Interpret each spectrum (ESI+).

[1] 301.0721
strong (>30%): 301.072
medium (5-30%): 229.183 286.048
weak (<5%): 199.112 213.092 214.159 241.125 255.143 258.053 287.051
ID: The ion is C16H13O6+. It comes off at 5.3 min.

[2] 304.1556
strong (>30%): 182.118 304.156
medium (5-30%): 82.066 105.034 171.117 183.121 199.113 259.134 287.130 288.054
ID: Likely formula C17H21NO4 ([M+H]+, ion C17H22NO4+). Likely class: Benzene and substituted derivatives. It comes off at 5.5 min.
Peak assignments: 82.066: C5H8N+ | 105.034: C7H5O+ | 171.117: C13H15+ | 182.118: C10H16NO2+ | 199.113: C14H15O+ | 259.134: C16H19O3+ | 287.130: C17H19O4+ | 304.156: C17H22NO4+ (precursor)

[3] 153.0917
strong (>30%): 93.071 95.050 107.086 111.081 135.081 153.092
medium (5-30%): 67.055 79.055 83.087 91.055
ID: The ion is C9H13O2+. It comes off at 5.5 min.
Peak assignments: 67.055: C5H7+ | 79.055: C6H7+ | 83.087: C6H11+ | 91.055: C7H7+ | 93.071: C7H9+ | 95.050: C6H7O+ | 107.086: C8H11+ | 111.081: C7H11O+ | 135.081: C9H11O+ | 153.092: C9H13O2+ (precursor)

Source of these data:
Listed for the study as a whole: Synechococcus, environmental samples
Acquired on: Q Exactive
Sample metadata: method: Pos mode, MS2
Title: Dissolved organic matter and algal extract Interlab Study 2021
Tags: Marine water, Phytoplankton
